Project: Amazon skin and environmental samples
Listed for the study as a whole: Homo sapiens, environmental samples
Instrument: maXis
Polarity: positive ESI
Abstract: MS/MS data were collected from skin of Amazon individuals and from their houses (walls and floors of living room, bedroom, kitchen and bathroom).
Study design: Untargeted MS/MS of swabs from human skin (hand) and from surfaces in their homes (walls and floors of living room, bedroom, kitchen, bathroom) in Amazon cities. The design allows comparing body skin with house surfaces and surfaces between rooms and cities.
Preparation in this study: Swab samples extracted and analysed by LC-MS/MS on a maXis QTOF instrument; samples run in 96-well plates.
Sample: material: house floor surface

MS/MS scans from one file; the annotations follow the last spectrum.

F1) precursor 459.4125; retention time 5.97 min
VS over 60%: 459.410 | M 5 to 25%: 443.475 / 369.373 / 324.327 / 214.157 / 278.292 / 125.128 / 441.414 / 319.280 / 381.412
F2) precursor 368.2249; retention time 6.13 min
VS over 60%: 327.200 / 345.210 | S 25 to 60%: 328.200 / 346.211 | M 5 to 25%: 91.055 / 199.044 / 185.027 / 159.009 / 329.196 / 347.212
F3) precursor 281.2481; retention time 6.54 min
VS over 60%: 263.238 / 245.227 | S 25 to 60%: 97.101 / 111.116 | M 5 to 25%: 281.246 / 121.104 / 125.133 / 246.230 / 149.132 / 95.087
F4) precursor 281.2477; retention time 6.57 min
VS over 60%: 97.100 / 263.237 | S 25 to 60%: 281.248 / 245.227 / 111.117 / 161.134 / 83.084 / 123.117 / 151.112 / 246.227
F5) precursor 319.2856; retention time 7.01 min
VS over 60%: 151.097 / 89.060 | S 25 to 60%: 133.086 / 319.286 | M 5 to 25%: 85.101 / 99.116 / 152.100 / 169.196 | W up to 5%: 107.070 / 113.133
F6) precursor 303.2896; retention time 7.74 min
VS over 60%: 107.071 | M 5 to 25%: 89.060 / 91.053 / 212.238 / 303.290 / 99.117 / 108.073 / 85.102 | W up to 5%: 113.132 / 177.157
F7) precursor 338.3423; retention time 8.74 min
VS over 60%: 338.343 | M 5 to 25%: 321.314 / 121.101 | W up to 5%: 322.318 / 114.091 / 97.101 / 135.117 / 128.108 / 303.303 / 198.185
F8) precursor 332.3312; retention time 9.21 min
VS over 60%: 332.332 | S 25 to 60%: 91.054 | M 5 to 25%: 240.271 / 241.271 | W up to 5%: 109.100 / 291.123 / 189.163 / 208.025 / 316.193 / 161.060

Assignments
F1 (459.4125): Unknown.
F2 (368.2249): Unassigned.
F3 (281.2481): The ion is C18H33O2+. Class: Fatty Acyls.
Peaks:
  95.087: C7H11+
  97.101: C7H13+
  111.116: C8H15+
  125.133: C9H17+
  149.132: C11H17+
  245.227: C18H29+ (loss of 2 H2O)
  263.238: C18H31O+ (loss of H2O)
  281.246: C18H33O2+ precursor
F4 (281.2477): The ion is C18H33O2+. Class: Fatty Acyls. (p = 1.00).
Peaks:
  97.100: C7H13+
  111.117: C8H15+
  123.117: C9H15+
  151.112: C10H15O+
  245.227: C18H29+ (loss of 2 H2O)
  263.237: C18H31O+ (loss of H2O)
  281.248: C18H33O2+ precursor
F5 (319.2856): Level 2: Triethylene Glycol Monododecyl Ether | C18H38O4 | [M+H]+ | CCCCCCCCCCCCOCCOCCOCCO Branching and double-bond position are not determined by this spectrum.
Peaks:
  85.101: C6H13+
  99.116: C7H15+
  107.070: C4H11O3+
  113.133: C8H17+
  151.097: C6H15O4+
  319.286: C18H39O4+ precursor
F6 (303.2896): Likely formula C18H38O3 ([M+H]+, ion C18H39O3+). (p = 0.94).
Ranked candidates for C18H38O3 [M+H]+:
  52% 2-(2-tetradecoxyethoxy)ethanol, CCCCCCCCCCCCCCOCCOCCO
  48% something else
Peaks:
  85.102: C6H13+
  99.117: C7H15+
  107.071: C4H11O3+
  113.132: C8H17+
  303.290: C18H39O3+ precursor
F7 (338.3423): Likely formula C22H43NO ([M+H]+, ion C22H44NO+). Class: Fatty Acyls. (p = 0.95).
Peaks:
  97.101: C7H13+
  114.091: C6H12NO+
  121.101: C9H13+
  128.108: C7H14NO+
  135.117: C10H15+
  198.185: C12H24NO+
  303.303: C22H39+ (loss of H2O + NH3)
  321.314: C22H41O+ (loss of NH3)
  338.343: C22H44NO+ precursor
F8 (332.3312): Benzyl-dimethyl-tetradecylammonium, CCCCCCCCCCCCCC[N+](C)(C)Cc1ccccc1 or a close isomer (C23H42N, [M]+). Class: Benzene and substituted derivatives.
Ranked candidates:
  44% Benzyl-dimethyl-tetradecylammonium, CCCCCCCCCCCCCC[N+](C)(C)Cc1ccccc1 as [M]+
  8% N-benzylhexadecan-1-amine, CCCCCCCCCCCCCCCCNCc1ccccc1 as [M+H]+
  7% Piptamine(antibiotic), CCCCCCCCCCCCCCCN(C)Cc1ccccc1 as [M+H]+
  41% something else
Peaks:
  91.054: C7H7+
  109.100: C8H13+
  189.163: C14H21+
  332.332: C23H42N+ precursor
